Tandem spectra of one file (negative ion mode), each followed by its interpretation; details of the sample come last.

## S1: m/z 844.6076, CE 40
59.0140 218 C2H3O2-
78.9592 269 O3P-
115.9212 963
130.9454 406
255.2332 349 C16H31O2-
279.2354 200
281.2498 999 C18H33O2-
302.2821 574
482.4942 204
770.5683 666
Annotation: [M+CH3COO]- of PC 18:1_18:1, C44H84NO8P (rule-based lipid annotation). Chain lengths come from the fragments; sn-positions and double-bond positions are open. It comes off at 869 s.

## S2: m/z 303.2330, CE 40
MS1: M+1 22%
59.0141 101 C2H3O2-
71.0141 5 C3H3O2-
83.0505 10 C5H7O-
205.1964 26 C15H25- loss of C5H6O2
259.2440 120 C19H31- loss of CO2
285.2229 11 C20H29O- loss of H2O
303.2336 999 precursor
Annotation: [M-H]- of FA 20:4, C20H32O2; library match, given at the level the spectrum supports. Belongs to fatty acid. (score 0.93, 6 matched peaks). It comes off at 875 s.

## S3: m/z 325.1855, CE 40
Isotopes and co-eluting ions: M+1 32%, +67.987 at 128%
183.0128 163 C8H7O3S- loss of C10H22
197.0281 260 C9H9O3S- loss of C9H20
211.0442 35 C10H11O3S- loss of C8H18
302.2806 127
302.3166 67
307.1610 167
325.1860 999 precursor
Annotation: Likely formula C18H30O3S ([M-H]-, ion C18H29O3S-). Likely class: Benzene and substituted derivatives. It comes off at 837 s.
Ranked candidates for C18H30O3S [M-H]-: 4-dodecan-3-ylbenzenesulfonic acid, CCCCCCCCCC(CC)c1ccc(S(=O)(=O)O)cc1 7%; 4-dodecan-4-ylbenzenesulfonic acid, CCCCCCCCC(CCC)c1ccc(S(=O)(=O)O)cc1 3%; not listed 90%

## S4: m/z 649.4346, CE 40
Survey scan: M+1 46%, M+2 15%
59.0140 74 C2H3O2-
229.1968 54 C17H25-
283.2441 439 C21H31-
327.2336 999 C22H31O2-
Annotation: C37H61O9- fits the precursor and fragments; [M-H]- of C37H62O9. Structure not assigned. It comes off at 870 s.

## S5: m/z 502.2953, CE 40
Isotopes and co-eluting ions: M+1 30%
78.9595 201 O3P-
123.0026 34
140.0124 57 C2H7NO4P-
165.0289 37
196.0390 111 C5H11NO5P-
214.0476 38
305.2492 999 C20H33O2- loss of C5H12NO5P
316.1164 45
442.3871 37
502.2959 355 precursor
Annotation: [M-H]- of LPE 20:3, C25H46NO7P (rule-based lipid annotation). It comes off at 881 s.

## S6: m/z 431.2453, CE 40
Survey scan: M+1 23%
98.0012 456 C4H2O3-•
99.0093 453 C4H3O3-
116.9291 255
142.9256 157
160.9368 243
299.2024 403 C20H27O2- loss of C5H8O4
301.2191 117 C20H29O2- loss of C5H6O4
302.2999 135
399.2185 999 C24H31O5- loss of CH4O
431.2441 291 precursor
Annotation: Likely formula C25H36O6 ([M-H]-, ion C25H35O6-). Likely class: Prenol lipids. It comes off at 819 s.

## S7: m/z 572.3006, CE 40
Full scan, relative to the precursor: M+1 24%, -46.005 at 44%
63.9237 20
78.9593 583 O3P-
96.9698 48 H2O4P-
142.0182 21
152.9964 999 C3H6O5P-
224.2599 24
258.7889 22
411.8647 21
485.2689 387 C25H42O7P- loss of C3H5NO2
572.2953 67 precursor
Annotation: The ion is C28H47NO9P-. Likely class: Glycerophospholipids. It comes off at 878 s.

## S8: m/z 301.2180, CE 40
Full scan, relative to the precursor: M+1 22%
59.0141 131 C2H3O2-
73.0726 8
83.0506 15 C5H7O-
135.1174 12 C10H15- loss of C10H14O2
161.1345 8
202.9784 8
203.1810 60 C15H23- loss of C5H6O2
257.2284 300 C19H29- loss of CO2
271.2079 11
301.2180 999 precursor
Annotation: [M-H]- of FA 20:5, C20H30O2. It comes off at 859 s.

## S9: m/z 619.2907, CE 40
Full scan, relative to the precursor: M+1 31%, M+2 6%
59.0140 43 C2H3O2-
78.9594 542 O3P-
96.9701 90 H2O4P-
152.9964 811 C3H6O5P-
223.0022 86 C6H8O7P-
241.0126 236 C6H10O8P-
259.2442 34 C19H31-
303.2336 262 C20H31O2-
315.0500 144 C9H16O10P-
619.2905 999 precursor
Annotation: Level 3: LPI 20:4 | C29H49O12P | [M-H]-. It comes off at 848 s.

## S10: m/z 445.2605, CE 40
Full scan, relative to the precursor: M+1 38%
55.0191 104 C3H3O-
98.0014 751 C4H2O3-•
99.0091 511 C4H3O3-
172.9505 109
299.2031 470 C20H27O2- loss of C6H10O4
302.2810 214
399.2188 999 C24H31O5- loss of C2H6O
Annotation: Likely formula C26H38O6 ([M-H]-, ion C26H37O6-). It comes off at 827 s.
Ranked candidates for C26H38O6 [M-H]-: CCOC(=O)C1C2CC3C4(C)CCCC(C)(C(=O)O)C4CCC3(C=C2C(C)C)C1C(=O)O 43%; CCOC(=O)C1C(C(=O)O)C2CC3C4(C)CCCC(C)(C(=O)O)C4CCC13C=C2C(C)C (in silico) 3%; not listed 54%

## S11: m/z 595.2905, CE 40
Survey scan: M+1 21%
78.9592 561 O3P-
78.9639 161
152.9966 411 C3H6O5P-
241.0132 258 C6H10O8P-
279.2342 477 C18H31O2-
302.2719 186
595.2910 999 precursor
Annotation: Level 3: LPI 18:2 | C27H49O12P | [M-H]-. It comes off at 858 s.

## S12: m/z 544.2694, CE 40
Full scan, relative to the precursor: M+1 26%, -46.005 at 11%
78.9594 417 O3P-
96.9701 50 H2O4P-
152.9964 999 C3H6O5P-
158.1191 22
171.0062 47 C3H8O6P-
375.1375 26
388.0314 27
457.2357 210
544.2710 46 precursor
Annotation: The ion is C26H43NO9P-. Likely class: Glycerophospholipids. It comes off at 852 s.

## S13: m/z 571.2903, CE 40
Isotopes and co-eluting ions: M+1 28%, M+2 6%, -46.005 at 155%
78.9593 421 O3P-
96.9700 93 H2O4P-
152.9963 487 C3H6O5P-
223.0029 19
241.0125 247 C6H10O8P-
255.2338 604 C16H31O2-
315.0497 80 C9H16O10P-
391.2259 47 C19H36O6P- loss of C6H12O6
571.2900 999 precursor
Annotation: [M-H]- of LPI 16:0, C25H49O12P (rule-based lipid annotation). It comes off at 868 s.

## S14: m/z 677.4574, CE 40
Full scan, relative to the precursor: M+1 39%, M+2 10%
59.0141 104 C2H3O2-
229.1961 61 C17H25-
283.2441 398 C21H31-
283.2781 23
327.2335 932 C22H31O2-
677.4572 999 precursor
Annotation: The ion is C44H62NaO4-. This ion alone may not settle the call. It comes off at 871 s.

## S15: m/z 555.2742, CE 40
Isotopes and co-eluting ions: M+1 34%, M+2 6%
59.0139 86 C2H3O2-
78.9596 184 O3P-
152.9966 278 C3H6O5P-
171.0065 60 C3H8O6P-
229.1973 86 C17H25-
245.0430 37
283.2439 434 C21H31-
302.3017 51
327.2337 999 C22H31O2-
555.2747 498 precursor
Annotation: Level 3: LPG 22:6 | C28H45O9P | [M-H]-. It comes off at 851 s.

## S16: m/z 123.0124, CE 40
60.9754 272 CHOS- loss of C2H6O2
76.9704 180 CHO2S- loss of C2H6O
90.9860 264 C2H3O2S- loss of CH4O
94.9810 126 CH3O3S- loss of C2H4
108.9966 999 C2H5O3S- loss of CH2
123.0123 65 precursor
Annotation: Tentative composition C3H7O3S-. It comes off at 882 s.

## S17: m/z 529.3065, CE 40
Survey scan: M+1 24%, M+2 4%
79.9577 94
80.9658 11
95.9527 18
96.9604 545 HO4S-
122.9763 40 C2H3O4S-
529.3063 999 precursor
Annotation: Likely formula C24H50O10S ([M-H]-, ion C24H49O10S-). Likely class: Organic sulfuric acids and derivatives. It comes off at 848 s.
Ranked candidates for C24H50O10S [M-H]-: CCCCCCCCCCCCOCCOCCOCCOCCOCCOCCOS(=O)(=O)O 48%; not listed 52%

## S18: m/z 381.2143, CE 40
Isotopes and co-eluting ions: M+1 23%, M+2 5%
59.0141 999 C2H3O2-
76.9704 26
303.1819 27
321.1930 117 C15H29O7- loss of C2H4O2
Annotation: Level 4: C17H33O9-. It comes off at 845 s.

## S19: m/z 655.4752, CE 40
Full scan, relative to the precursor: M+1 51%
59.0140 209 C2H3O2-
225.9434 100
283.2431 426 C21H31-
302.2943 377
327.2340 999 C22H31O2-
527.1465 98
Annotation: The ion is C44H63O4-. Likely class: Fatty Acyls. It comes off at 870 s.

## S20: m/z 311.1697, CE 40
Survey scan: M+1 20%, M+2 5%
59.0139 67 C2H3O2-
168.1698 33
183.0128 202 C8H7O3S- loss of C9H20
197.0284 234 C9H9O3S- loss of C8H18
211.0438 36 C10H11O3S- loss of C7H16
249.2224 59
302.2986 32
311.1692 999 precursor
Annotation: Likely formula C17H28O3S ([M-H]-, ion C17H27O3S-). Likely class: Benzene and substituted derivatives. It comes off at 823 s.
Ranked candidates for C17H28O3S [M-H]-: 4-undecan-3-ylbenzenesulfonic acid, CCCCCCCCC(CC)c1ccc(S(=O)(=O)O)cc1 5%; 4-undecan-4-ylbenzenesulfonic acid, CCCCCCCC(CCC)c1ccc(S(=O)(=O)O)cc1 (in silico) 4%; C11-LAS, CCCCCCC(CCCC)c1ccc(S(=O)(=O)O)cc1 3%; not listed 88%

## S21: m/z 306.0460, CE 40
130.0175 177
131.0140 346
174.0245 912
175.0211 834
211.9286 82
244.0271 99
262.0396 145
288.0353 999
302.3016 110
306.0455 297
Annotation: Not annotated. It comes off at 822 s.

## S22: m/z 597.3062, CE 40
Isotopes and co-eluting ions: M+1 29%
50.9462 77
78.9594 411 O3P-
87.0041 77
152.9965 778 C3H6O5P-
241.0123 117 C6H10O8P-
281.2497 581 C18H33O2-
302.2788 89
302.3136 77
315.0498 136 C9H16O10P-
597.3042 999 precursor
Annotation: Fragments are those of a lysophosphatidylinositol. Mass fits LPI 18:1, C27H51O12P, as [M-H]-. It comes off at 869 s.

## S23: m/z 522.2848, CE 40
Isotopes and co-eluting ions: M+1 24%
78.9593 602 O3P-
96.9700 49 H2O4P-
152.9964 999 C3H6O5P-
171.0070 23
435.2526 500 C21H40O7P- loss of C3H5NO2
522.2864 66 precursor
Annotation: [M-H]- of LPS 18:1, C24H46NO9P. It comes off at 878 s.

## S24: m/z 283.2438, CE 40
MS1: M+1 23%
65.0399 13 C5H5-
93.0715 11 C7H9- loss of C14H22
107.0872 25 C8H11- loss of C13H20
115.0557 16 C9H7- loss of C12H24
117.0715 15 C9H9- loss of C12H22
119.0870 9 C9H11- loss of C12H20
177.1653 14 C13H21- loss of C8H10
191.1809 17 C14H23- loss of C7H8
229.1971 22 C17H25- loss of C4H6
283.2430 999 precursor
Annotation: The ion is C21H31-. May be an in-source fragment. It comes off at 870 s.

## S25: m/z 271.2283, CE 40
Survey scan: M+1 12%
72.0393 45
198.0277 48
201.7714 55
225.2229 589 C15H29O- loss of CH2O2
237.9115 50
271.2289 999 precursor
Annotation: The ion is C16H31O3-. Likely class: Fatty Acyls. It comes off at 881 s.

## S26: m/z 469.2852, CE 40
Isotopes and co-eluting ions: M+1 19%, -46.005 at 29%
79.9577 84
95.9527 18
96.9604 590 HO4S-
122.9763 29 C2H3O4S-
302.2812 21
469.2850 999 precursor
Annotation: The ion is C22H45O8S-. Likely class: Organic sulfuric acids and derivatives. It comes off at 877 s.

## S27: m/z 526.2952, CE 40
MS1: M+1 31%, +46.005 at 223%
78.9594 507 O3P-
140.0123 151 C2H7NO4P-
172.9423 59
196.0388 245 C5H11NO5P-
214.0521 78 C12H8NO3-
285.2606 246 C21H33-
302.2941 106
329.2492 999 C22H33O2- loss of C5H12NO5P
526.2945 486 precursor
Annotation: Fragments are those of a lysophosphatidylethanolamine. Mass fits LPE 22:5, C27H46NO7P, as [M-H]-. Double-bond position and branching are not determined. It comes off at 882 s.

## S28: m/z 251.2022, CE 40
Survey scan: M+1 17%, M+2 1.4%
59.0140 20 C2H3O2- loss of C14H24
59.9283 13
251.2025 999 precursor
Annotation: The ion is C16H27O2-. This ion alone may not settle the call. It comes off at 849 s.

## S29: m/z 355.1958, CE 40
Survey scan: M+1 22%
75.9894 12
79.9573 25
119.0508 12
199.0077 350 C8H7O4S- loss of C11H24
275.2383 39 C19H31O- loss of SO3
302.2674 13
302.3036 21
355.1959 999 precursor
Annotation: Likely formula C19H32O4S ([M-H]-, ion C19H31O4S-). It comes off at 868 s.

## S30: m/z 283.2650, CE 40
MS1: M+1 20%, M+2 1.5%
59.0141 62 C2H3O2-
71.0504 10 C4H7O-
84.0709 8
174.8128 7
239.2397 13 C16H31O- loss of C2H4O
283.2648 999 precursor
Annotation: The ion is C18H35O2-. May be an in-source fragment. It comes off at 851 s.

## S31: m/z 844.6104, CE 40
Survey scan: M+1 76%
59.0140 215 C2H3O2-
71.0658 161
78.9592 158 O3P-
255.2335 219 C16H31O2-
279.2337 239 C18H31O2-
281.2493 999 C18H33O2-
283.2637 176
302.2790 270
307.2643 225 C20H35O2-
770.5721 679 C43H81NO8P- loss of C3H6O2
Annotation: [M+CH3COO]- of PC 18:1_18:1, C44H84NO8P (rule-based lipid annotation). Double-bond positions are not determined. It comes off at 842 s.

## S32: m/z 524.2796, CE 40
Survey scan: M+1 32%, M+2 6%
59.0141 87 C2H3O2-
78.9593 155 O3P-
140.0124 74 C2H7NO4P-
152.9961 21
196.0391 34
214.0490 100 C5H13NO6P-
229.1964 66 C17H25-
283.2440 429 C21H31-
327.2337 999 C22H31O2- loss of C5H12NO5P
524.2799 174 precursor
Annotation: Level 3: LPE 22:6 | C27H44NO7P | [M-H]-. It comes off at 861 s.

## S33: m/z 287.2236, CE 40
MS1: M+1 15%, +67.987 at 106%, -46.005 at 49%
72.9933 200 C2HO3-
75.0091 63 C2H3O3-
101.0248 195 C4H5O3- loss of C12H26O
132.9146 58
142.9257 70
149.1373 81
183.1757 231 C12H23O- loss of C4H8O3
287.2242 999 precursor
Annotation: The ion is C16H31O4-. It comes off at 842 s.

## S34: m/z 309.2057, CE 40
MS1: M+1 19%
59.0140 222 C2H3O2-
137.1676 26
177.0160 24
227.2023 999 C14H27O2- loss of C2H3NaO2
227.2278 49
302.2710 44
302.3127 56
309.2066 210 precursor
Annotation: Likely formula C15H30O2 ([M-H+HCOONa]-, ion C16H30NaO4-). This ion alone may not settle the call. It comes off at 858 s.

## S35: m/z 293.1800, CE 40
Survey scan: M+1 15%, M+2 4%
96.9604 999 HO4S- loss of C14H28
293.1800 914 precursor
Annotation: Likely formula C14H30O4S ([M-H]-, ion C14H29O4S-). Likely class: Organic sulfuric acids and derivatives. It comes off at 853 s.
Ranked candidates for C14H30O4S [M-H]-: Myristyl sulfate, CCCCCCCCCCCCCCOS(=O)(=O)O 30%; sodium-tetradecyl-sulfate, CCCCC(CC)CCC(CC(C)C)OS(=O)(=O)O 14%; not listed 56%

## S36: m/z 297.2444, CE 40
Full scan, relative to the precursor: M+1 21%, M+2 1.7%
57.0346 41 C3H5O-
71.0504 41 C4H7O-
97.0658 28 C6H9O-
113.0976 17 C7H13O- loss of C11H20O2
209.1910 18 C14H25O- loss of C4H8O2
223.2069 19 C15H27O- loss of C3H6O2
251.2393 25 C17H31O- loss of CH2O2
253.2549 26 C17H33O- loss of CO2
279.2346 39 C18H31O2- loss of H2O
297.2442 999 precursor
Annotation: The ion is C18H33O3-. It comes off at 846 s.

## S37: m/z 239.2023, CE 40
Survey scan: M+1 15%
59.0141 111 C2H3O2- loss of C13H24
101.1396 10
116.0437 9
116.9287 12
223.0281 50
231.2728 9
239.2022 999 precursor
Annotation: The ion is C15H27O2-. It comes off at 850 s.

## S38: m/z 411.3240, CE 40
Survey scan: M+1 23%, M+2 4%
58.0301 33
96.9604 24
129.1041 44 C6H13N2O-
131.0831 999 C5H11N2O2-
173.0936 236 C7H13N2O3-
411.3241 323 precursor
Annotation: Likely formula C23H44N2O4 ([M-H]-, ion C23H43N2O4-). Likely class: Carboxylic acids and derivatives. It comes off at 860 s.

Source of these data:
Source: Mus musculus
Acquired on: Thermo Q Exactive HF hybrid Orbitrap
Genotype: Shank3b knockout
Material: anterior cingulate cortex
This injection: chromatography: Reversed phase; Thermo Hypersil GOLD aQ (100 x 2.1mm,1.9um); treatment: KO; sample source: Anterior Cingulate Cortex
Dataset: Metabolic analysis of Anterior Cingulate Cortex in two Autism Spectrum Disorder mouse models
